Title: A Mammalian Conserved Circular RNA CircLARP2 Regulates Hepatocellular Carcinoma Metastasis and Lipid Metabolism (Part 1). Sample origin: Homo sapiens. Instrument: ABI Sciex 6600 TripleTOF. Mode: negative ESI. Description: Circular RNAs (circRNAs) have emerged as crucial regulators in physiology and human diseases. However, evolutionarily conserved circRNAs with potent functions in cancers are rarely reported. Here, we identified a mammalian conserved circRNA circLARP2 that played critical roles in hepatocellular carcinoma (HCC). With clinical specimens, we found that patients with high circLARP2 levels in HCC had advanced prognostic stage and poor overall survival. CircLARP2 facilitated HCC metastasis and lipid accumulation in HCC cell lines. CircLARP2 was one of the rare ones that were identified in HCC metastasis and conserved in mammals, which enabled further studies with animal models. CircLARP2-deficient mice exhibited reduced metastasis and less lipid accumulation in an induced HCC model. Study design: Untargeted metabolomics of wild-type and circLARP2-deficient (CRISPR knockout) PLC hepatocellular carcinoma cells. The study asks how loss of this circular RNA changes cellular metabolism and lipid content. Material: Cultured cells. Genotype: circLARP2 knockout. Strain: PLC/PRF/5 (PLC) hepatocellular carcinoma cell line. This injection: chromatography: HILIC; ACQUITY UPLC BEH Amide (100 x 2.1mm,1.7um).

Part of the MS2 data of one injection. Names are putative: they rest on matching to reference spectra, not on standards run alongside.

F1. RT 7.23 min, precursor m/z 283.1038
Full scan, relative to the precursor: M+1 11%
strong (>30%): 154.0628
medium (5-30%): 93.0437 109.0411 [C5H5N2O-] 110.0706 [C5H8N3-] 123.0607 127.0455 128.0341 [C5H6NO3-] 137.0383 221.1000
weak (<5%): 67.0287 72.0059 78.9551 84.0463 108.0559 136.0515 139.0474 177.0760 178.1022
Assignment: Ion formula C11H15N4O5-; adduct and structure open. Class: Carboxylic acids and derivatives. Estimated probability 1.00.

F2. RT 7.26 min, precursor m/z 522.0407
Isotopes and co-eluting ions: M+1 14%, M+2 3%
strong (>30%): 254.9469 328.0444 408.0041 522.0408 [C15H18N5O12P2- (precursor)]
medium (5-30%): 78.9577 [O3P-] 158.9230 192.9942 272.9538 426.0201 [C10H14N5O10P2- (C5H4O2 lost)]
weak (<5%): 96.9633 134.0480 174.9789 214.0144 223.0014 255.9441 386.9811 409.0009 444.0846
Assignment: C15H18N5O12P2-; most likely C15H19N5O12P2 as [M-H]-. No structure assigned. Class: Purine nucleotides. Estimated probability 0.99.
Candidates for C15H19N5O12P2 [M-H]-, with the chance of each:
- Nc1ncnc2c1ncn2C1OC(COP(=O)(O)OP(=O)(O)OCC2C=CC(=O)O2)C(O)C1O (in silico), p=0.16
- none of these, p=0.84

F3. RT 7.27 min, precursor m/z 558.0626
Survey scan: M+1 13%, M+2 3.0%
strong (>30%): 346.0537 558.0590 [C15H22N5O14P2- (precursor)]
medium (5-30%): 78.9589 [O3P- metaphosphate] 96.9702 [H2O4P- dihydrogen phosphate] 211.0011 408.0094
weak (<5%): 192.9921 230.9435 272.9628 290.9657 328.0364 347.0504 426.0139 498.0480
Assignment: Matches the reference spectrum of Adenosine 5'-diphosphoribose. Formula C15H23N5O14P2, ion [M-H]-, structure Nc1ncnc2c1ncn2C1OC(COP(=O)(O)OP(=O)(O)OCC(O)C(O)C(O)C=O)C(O)C1O. Isomers are not excluded.

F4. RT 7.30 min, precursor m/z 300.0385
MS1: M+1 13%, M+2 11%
strong (>30%): 96.9606 [HO4S-] 100.0397 [C4H6NO2-] 300.0406 [C8H14NO9S- (precursor)]
medium (5-30%): 59.0169 80.9681 179.9957 [C4H6NO5S-]
weak (<5%): 58.0301 71.0150 78.9602 79.9572 83.0127 89.0261 101.0259 101.0358 119.0338 138.9680 142.0527 241.2767
Assignment: C8H14NO9S-; most likely C8H15NO9S as [M-H]-. No structure assigned. Class: Organooxygen compounds. Estimated probability 0.98.
Candidates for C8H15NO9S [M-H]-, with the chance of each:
- CC(=O)NC1C(O)OC(CO)C(OS(=O)(=O)O)C1O, p=0.22
- CC(=O)NC1C(OS(=O)(=O)O)OC(CO)C(O)C1O, p=0.12
- N-Acetylglucosamine 6-sulfate, CC(=O)NC1C(O)OC(COS(=O)(=O)O)C(O)C1O, p=0.03
- none of these, p=0.63

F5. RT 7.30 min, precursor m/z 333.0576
strong (>30%): 152.9957 [C3H6O5P-] 241.0105 [C6H10O8P- (C3H8O3 lost)] 333.0593 [C9H18O11P- (precursor)]
medium (5-30%): 78.9590 [O3P-] 96.9716 171.0056 [C3H8O6P-]
weak (<5%): 259.0195 [C6H12O9P- (C3H6O2 lost)] 300.0503
Assignment: C9H18O11P-; most likely C9H19O11P as [M-H]-. No structure assigned. Class: Glycerophospholipids. Estimated probability 1.00.
Candidates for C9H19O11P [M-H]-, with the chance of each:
- Glycerylphosphoinositol, O=P(O)(OCC(O)CO)OC1C(O)C(O)C(O)C(O)C1O, p=0.49
- O=P(O)(OCC(O)CO)OC1OC(CO)C(O)C(O)C1O, p=0.07
- O=P(O)(OC(CO)CO)OC1C(O)C(O)C(O)C(O)C1O (in silico), p=0.03
- none of these, p=0.41

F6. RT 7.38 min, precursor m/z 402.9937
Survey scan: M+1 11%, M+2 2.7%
strong (>30%): 78.9588 [O3P- metaphosphate] 111.0190 [C4H3N2O2- (piece *n1ccc(=O)[nH]c1=O)] 158.9245
medium (5-30%): 272.9556 305.0158 [C9H10N2O8P- (piece *P(=O)(O)OCC1OC(n2ccc(=O)[nH]c2=O)C(O)C1O)] 323.0266 [C9H12N2O9P- (piece *OP(=O)(O)OCC1OC(n2ccc(=O)[nH]c2=O)C(O)C1O)] 384.9817 [C9H11N2O11P2- (H2O lost)] 402.9922 [C9H13N2O12P2- (precursor)]
weak (<5%): 96.9700 [H2O4P- dihydrogen phosphate] 174.9804 [C5H4O5P-] 176.9338 192.9899 [C5H6O6P-] 211.0008 290.9677 [C5H9O10P2- (piece *C1OC(COP(=O)(O)OP(=O)(O)O)C(O)C1O)]
Assignment: Neutral formula C9H14N2O12P2 ([M-H]-); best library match Uridine 5'-diphosphate, SMILES O=c1ccn(C2OC(COP(=O)(O)OP(=O)(O)O)C(O)C2O)c(=O)[nH]1.

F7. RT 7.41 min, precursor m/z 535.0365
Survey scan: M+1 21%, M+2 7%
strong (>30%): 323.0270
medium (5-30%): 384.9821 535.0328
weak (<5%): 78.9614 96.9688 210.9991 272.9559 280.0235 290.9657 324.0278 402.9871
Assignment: C14H21N2O16P2-; most likely C14H22N2O16P2 as [M-H]-. No structure assigned. Class: Pyrimidine nucleotides. Estimated probability 1.00.
Candidates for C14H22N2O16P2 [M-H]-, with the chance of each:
- UDP-xylose, O=c1nc(O)ccn1C1OC(COP(=O)(O)OP(=O)(O)OC2OCC(O)C(O)C2O)C(O)C1O, p=0.30
- O=c1ccn(C2OC(COP(=O)(O)OP(=O)(O)OC3OC(CO)C(O)C3O)C(O)C2O)c(=O)[nH]1, p=0.21
- Uridine 5'-(alpha-apio-furanosyl pyrophosphate), O=c1ccn(C2OC(COP(=O)(O)OP(=O)(O)OC3OCC(O)(CO)C3O)C(O)C2O)c(=O)[nH]1, p=0.07
- O=c1ccn(C2OC(COP(=O)(O)OP(=O)(O)OCC3OC(O)C(O)C3O)C(O)C2O)c(=O)[nH]1, p=0.03
- none of these, p=0.39

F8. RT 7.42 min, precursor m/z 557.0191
strong (>30%): 323.0244 424.9705 526.0999 557.0140 [C14H20N2NaO16P2- (precursor)]
medium (5-30%): 78.9539 128.0341 [C5H6NO3-] 210.9991 312.9346 312.9420 330.9595 346.0407 423.9660 441.9904 466.9799 467.0133 514.0004 514.0195 539.0021 [C14H18N2NaO15P2- (H2O lost)]
Assignment: C14H20N2NaO16P2-; most likely C14H22N2O16P2 as [M+Na-2H]-. No structure assigned. Class: Pyrimidine nucleotides. Another ion of the same compound would help confirm this. Estimated probability 0.92.

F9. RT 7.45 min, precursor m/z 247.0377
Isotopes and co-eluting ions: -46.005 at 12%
strong (>30%): 74.0242 [C2H4NO2-] 78.9577
medium (5-30%): 40.0184 [C2H2N-] 41.9997 [CNO-] 56.0520 68.0531 95.0619 [C5H7N2-] 108.0414 109.0456 111.0562 [C5H7N2O-] 113.0672 123.0562 [C6H7N2O-] 125.0735 128.0358 [C5H6NO3-] 139.0558 151.0518 [C7H7N2O2- (CH4O3S lost)] 157.0580 174.9436
Assignment: Ion formula C8H11N2O5S-; adduct and structure open. Class: Carboxylic acids and derivatives. Estimated probability 0.99.

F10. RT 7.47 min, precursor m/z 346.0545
strong (>30%): 78.9589 [O3P-]
medium (5-30%): 96.9688 [H2O4P-] 134.0463
weak (<5%): 138.9812 150.9810 192.9922 210.9971
Assignment: [M-H]- of adenosine 5'-monophosphate (C10H14N5O7P); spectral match. Nc1ncnc2c1ncn2C1OC(COP(=O)(O)O)C(O)C1O Ambiguous: 3'-AMP (Nc1ncnc2c1ncn2C1OC(CO)C(OP(=O)(O)O)C1O) fits too.

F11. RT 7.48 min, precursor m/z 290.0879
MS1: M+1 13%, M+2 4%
strong (>30%): 87.0078 [C3H3O3-] 126.0576
medium (5-30%): 41.9969 [CNO-] 58.0312 59.0136 [C2H3O2-] 71.0138 [C3H3O2-] 78.9602 81.0338 [C5H5O-] 83.0139 [C4H3O2-] 85.0322 94.0276 108.0457 [C6H6NO-] 110.0633 112.0386 [C5H6NO2-] 114.0615 122.0575 138.0568 [C7H8NO2-] 154.0524
Assignment: C11H16NO8-; most likely C11H17NO8 as [M-H]-. No structure assigned. Estimated probability 0.95.
Candidates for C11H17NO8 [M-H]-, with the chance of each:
- 5-N-Acetyl-2-deoxy-2,3-didehydro-neuraminic acid, CC(=O)NC1C(O)C=C(C(=O)O)OC1C(O)C(O)CO, p=0.27
- CC(=O)NC1C2CC(O)(OC1C(O)C(O)CO)C(=O)O2, p=0.15
- CC(=O)NC1C(O)CC2(OC2=O)OC1C(O)C(O)CO, p=0.06
- C=C(OC1C(O)C(CO)OC(O)C1NC(C)=O)C(=O)O, p=0.03
- none of these, p=0.49

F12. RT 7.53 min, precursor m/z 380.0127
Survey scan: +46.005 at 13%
strong (>30%): 78.9588 [O3P-] 96.9714 158.9227 282.0325
medium (5-30%): 111.0190 138.9793 [C2H4O5P-] 176.9413 241.0099 [C6H10O8P-] 300.0472 [C8H15NO9P- (HPO3 lost)]
weak (<5%): 62.9612 138.9876 150.9721 210.9988 260.9629 264.0271 323.0316 343.9836 361.9973
Assignment: Ion formula C8H16NO12P2-; adduct and structure open. Class: Organooxygen compounds. Estimated probability 0.98.

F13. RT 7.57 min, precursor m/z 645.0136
strong (>30%): 320.9749 384.9826 402.9904 482.9499
medium (5-30%): 158.9249 305.0142 547.0281 626.9989 [C15H22N2O19P3- (H2O lost)]
weak (<5%): 78.9602 176.9361 321.9751 323.0274 361.9982 380.0086 565.0457 603.0739 604.0509 608.9960
Assignment: Ion formula probably C15H24N2O20P3-. Class: Pyrimidine nucleotides. Estimated probability 0.76.

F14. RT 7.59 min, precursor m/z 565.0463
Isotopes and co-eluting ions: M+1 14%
strong (>30%): 323.0344 565.0514 [C15H23N2O17P2- (precursor)]
medium (5-30%): 78.9588 [O3P-] 241.0102 320.9769 384.9820 [C9H11N2O11P2-] 402.9926 [C9H13N2O12P2-]
weak (<5%): 96.9701 [H2O4P-] 158.9264 210.9990 272.9558 280.0211 305.0137 323.8734
Assignment: Ion formula C15H23N2O17P2-; adduct and structure open. Class: Pyrimidine nucleotides. Estimated probability 1.00.

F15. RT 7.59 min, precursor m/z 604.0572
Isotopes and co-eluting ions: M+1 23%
strong (>30%): 384.9792 604.0533 [C17H24N3O17P2- (precursor)]
medium (5-30%): 280.0234 298.0307 359.9847 380.0107 402.9870
weak (<5%): 78.9576 [O3P-] 158.9264 176.9377 262.0061 272.9581 282.0398 300.0451 305.0161 323.0243 385.9862 586.0451
Assignment: C17H24N3O17P2-; most likely C17H25N3O17P2 as [M-H]-. No structure assigned. Estimated probability 0.96.
Candidates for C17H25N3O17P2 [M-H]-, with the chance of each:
- CC(=O)NC1C(OP(=O)(O)OP(=O)(O)OCC2OC(n3ccc(=O)[nH]c3=O)C(O)C2O)OC(CO)C(=O)C1O (in silico), p=0.20
- none of these, p=0.80

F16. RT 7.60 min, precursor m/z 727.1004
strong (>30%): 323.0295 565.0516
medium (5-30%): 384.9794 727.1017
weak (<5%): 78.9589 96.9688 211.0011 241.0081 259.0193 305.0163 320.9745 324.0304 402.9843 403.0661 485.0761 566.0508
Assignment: Ion formula C21H33N2O22P2-; adduct and structure open. Estimated probability 0.96.

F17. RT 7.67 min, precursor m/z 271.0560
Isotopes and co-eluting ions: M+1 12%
strong (>30%): 96.0095 [C4H2NO2-] 155.0462 [C6H7N2O3-]
medium (5-30%): 41.9978 [CNO-] 58.0322 71.0137 [C3H3O2-] 78.9576 113.0328 115.0043 [C4H3O4-] 178.8850
weak (<5%): 84.0476 85.0282 87.0130 109.0162 111.0072 [C5H3O3-] 138.9811 165.0712 168.0252 179.8918
Assignment: C10H11N2O7-; most likely C10H12N2O7 as [M-H]-. No structure assigned. Class: Carboxylic acids and derivatives. Estimated probability 0.96.
Candidates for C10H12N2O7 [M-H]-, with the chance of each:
- CC(=O)NC1CC(=O)N(C(CC(=O)O)C(=O)O)C1=O (in silico), p=0.21
- none of these, p=0.79

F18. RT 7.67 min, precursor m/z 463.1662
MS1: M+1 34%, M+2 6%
strong (>30%): 128.0341 [C5H6NO3-] 146.0459 [C5H8NO4-] 243.0629 [C9H11N2O6-]
medium (5-30%): 78.9588 102.0523 113.0343 [C4H5N2O2-] 148.0087 196.0709 [C8H10N3O3-] 214.0840 304.0574 316.1093 323.0243 334.1265 343.1219 463.1647 [C17H27N4O11- (precursor)]
weak (<5%): 96.0081 [C4H2NO2-] 145.0610 [C5H9N2O3-] 179.0391
Assignment: C17H27N4O11-; most likely C17H28N4O11 as [M-H]-. No structure assigned. Estimated probability 0.92.
Candidates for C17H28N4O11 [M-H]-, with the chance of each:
- CC(=O)NC1C(NC(=O)CC(N)C(=O)NC(CCC(=O)O)C(=O)O)OC(CO)C(O)C1O (in silico), p=0.11
- none of these, p=0.89

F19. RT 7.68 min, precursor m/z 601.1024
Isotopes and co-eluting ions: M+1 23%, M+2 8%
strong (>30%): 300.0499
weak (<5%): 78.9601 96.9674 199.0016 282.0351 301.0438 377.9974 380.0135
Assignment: Ion formula C16H31N2O18P2-; adduct and structure open. Class: Organooxygen compounds. Estimated probability 0.98.

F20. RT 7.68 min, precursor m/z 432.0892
strong (>30%): 78.9626 96.9702 [H2O4P-] 211.0012 300.0453 [C8H15NO9P-]
medium (5-30%): 138.9779 158.9212 168.9865 180.9829 192.9942 198.9958 216.0521 [C8H10NO6-] 229.0067 229.0216 270.1127 [C9H21NO6P-] 282.0353 300.8539 300.8636 301.0513
Assignment: C13H23NO13P-; most likely C13H24NO13P as [M-H]-. No structure assigned. Class: Organooxygen compounds. Estimated probability 0.92.

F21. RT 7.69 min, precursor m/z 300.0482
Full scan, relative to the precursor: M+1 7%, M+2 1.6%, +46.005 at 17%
strong (>30%): 78.9589 [O3P-]
medium (5-30%): 96.9688 [H2O4P-]
weak (<5%): 300.0501 [C8H15NO9P- (precursor)]
Assignment: Ion formula C8H15NO9P-; adduct and structure open. May be an in-source fragment. Estimated probability 1.00.

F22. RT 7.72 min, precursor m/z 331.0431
strong (>30%): 78.9601 [O3P-] 150.9792 [C3H4O5P-] 259.0216 [C6H12O9P- (C3H4O2 lost)]
medium (5-30%): 96.0137 96.9716 115.0028 [C4H3O4-] 120.9794 155.0463 [C4H12O4P-] 214.9608 [C3H4O9P-]
weak (<5%): 59.0147 62.9635 96.0013 132.0269 141.0712 154.0593 168.0216 196.9515 198.9442
Assignment: C9H16O11P-; most likely C9H17O11P as [M-H]-. No structure assigned. Class: Organooxygen compounds. Estimated probability 0.95.
Candidates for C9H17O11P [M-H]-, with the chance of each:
- O=C(CO)COP(=O)(O)OC1C(O)C(O)C(O)C(O)C1O (in silico), p=0.19
- O=C(O)CCOP(=O)(O)OC1C(O)C(O)C(O)C(O)C1O (in silico), p=0.03
- none of these, p=0.78

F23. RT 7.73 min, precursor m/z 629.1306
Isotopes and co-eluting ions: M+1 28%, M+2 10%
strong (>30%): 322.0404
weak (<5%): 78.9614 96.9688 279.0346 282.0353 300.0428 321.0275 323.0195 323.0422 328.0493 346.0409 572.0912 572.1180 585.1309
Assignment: C20H30N4O17P-; most likely C20H31N4O17P as [M-H]-. No structure assigned. Estimated probability 0.97.
Candidates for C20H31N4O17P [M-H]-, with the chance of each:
- CMP-N-glycoloyl-beta-neuraminic acid, Nc1ccn(C2OC(COP(=O)(O)OC3(C(=O)O)CC(O)C(NC(=O)CO)C(C(O)C(O)CO)O3)C(O)C2O)c(=O)n1, p=0.49
- Nc1ccn(C2OC(COP(=O)(O)OCC(O)C(O)C3OC(O)(C(=O)O)CC(O)C3NC(=O)CO)C(O)C2O)c(=O)n1, p=0.04
- CC(=O)NC1C(O)CC(OOP(=O)(O)OCC2OC(n3ccc(N)nc3=O)C(O)C2O)(C(=O)O)OC1C(O)C(O)CO, p=0.03
- none of these, p=0.44

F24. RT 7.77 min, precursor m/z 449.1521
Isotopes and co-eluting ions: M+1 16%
strong (>30%): 88.0410 [C3H6NO2-] 113.0358 [C4H5N2O2-] 115.0043 [C4H3O4-] 132.0301 [C4H6NO4-] 196.0709 [C8H10N3O3-] 213.1003 214.0799 229.0427 329.1061 334.1264 449.1471 [C16H25N4O11- (precursor)]
medium (5-30%): 96.9715 168.0288 [C7H6NO4-] 168.9901 185.0564 [C7H9N2O4-] 316.1167 333.1409 432.1260 [C16H22N3O11- (NH3 lost)]
Assignment: C16H25N4O11-; most likely C16H26N4O11 as [M-H]-. No structure assigned. Estimated probability 0.98.
Candidates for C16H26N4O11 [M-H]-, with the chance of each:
- CC(=O)NC1C(NC(=O)CC(N)C(=O)NC(CC(=O)O)C(=O)O)OC(CO)C(O)C1O (in silico), p=0.12
- none of these, p=0.88

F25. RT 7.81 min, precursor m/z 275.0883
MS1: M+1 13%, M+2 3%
strong (>30%): 102.0537 128.0357 [C5H6NO3-] 146.0477
medium (5-30%): 78.9589 84.0476 127.0486 156.9364 169.0979 [C8H13N2O2-]
weak (<5%): 41.9978 59.0147 82.0284 96.9715 101.0229 101.0667 101.0766 109.0397 [C5H5N2O-] 138.9331 143.1213
Assignment: Ion formula C10H15N2O7-; adduct and structure open. Class: Carboxylic acids and derivatives. Estimated probability 1.00.

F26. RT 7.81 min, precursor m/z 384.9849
strong (>30%): 78.9601 [O3P-] 158.9282
medium (5-30%): 96.9688 [H2O4P-] 148.9641 [C3H2O5P-] 166.9759 174.9806 [C5H4O5P-]
weak (<5%): 59.0158 111.0176 138.9778 146.9848 154.9728 156.9364 176.9321 254.9736 272.9535 287.0029 305.0186
Assignment: Ion formula C9H11N2O11P2-; adduct and structure open. Estimated probability 0.99.

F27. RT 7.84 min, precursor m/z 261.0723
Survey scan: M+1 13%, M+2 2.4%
strong (>30%): 88.0410 [C3H6NO2-] 101.0724 [C4H9N2O-] 115.0058 127.0518 [C5H7N2O2-] 128.0373 145.0644
medium (5-30%): 42.0015 44.0157 54.0380 71.0161 78.9601 96.9688 98.9743 102.0523 109.0441 113.0388 132.0285 [C4H6NO4-] 146.0493
Assignment: C9H13N2O7-; most likely C9H14N2O7 as [M-H]-. No structure assigned. Estimated probability 0.96.
Candidates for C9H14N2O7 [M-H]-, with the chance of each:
- NC(CCC(=O)O)C(=O)NC(CC(=O)O)C(=O)O, p=0.49
- Glutamylaspartate, NC(CCC(=O)NC(CC(=O)O)C(=O)O)C(=O)O, p=0.05
- none of these, p=0.46

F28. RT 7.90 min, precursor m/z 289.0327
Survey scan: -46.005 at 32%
strong (>30%): 78.9601 [O3P-] 96.9702 [H2O4P-]
medium (5-30%): 73.0289 [C3H5O2-] 85.0308 87.0051 101.0244 [C4H5O3-] 111.0117 156.9346
weak (<5%): 59.0158 62.9624 96.0095 120.9793 131.0809 132.0269 138.9778 182.9142 182.9370 226.9508
Assignment: Ion formula C7H14O10P-; adduct and structure open. Class: Organooxygen compounds. Estimated probability 1.00.

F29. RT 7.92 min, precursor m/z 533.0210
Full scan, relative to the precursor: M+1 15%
strong (>30%): 158.9228 208.9810 323.0317 384.9763 402.9953 [C9H13N2O12P2-]
medium (5-30%): 78.9588 [O3P-] 96.9701 [H2O4P-] 111.0205 190.9730 [C5H4O6P-] 272.9557 305.0184 533.0223 [C14H19N2O16P2- (precursor)]
weak (<5%): 148.9675 192.9920 200.9369 280.0186 288.9508 290.9631
Assignment: C14H19N2O16P2-; most likely C14H20N2O16P2 as [M-H]-. No structure assigned. Class: Pyrimidine nucleotides. Estimated probability 0.99.
Candidates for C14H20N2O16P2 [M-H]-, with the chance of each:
- UDP-Ara4O, O=C1COC(OP(=O)(O)OP(=O)(O)OCC2OC(n3ccc(=O)[nH]c3=O)C(O)C2O)C(O)C1O, p=0.18
- none of these, p=0.82
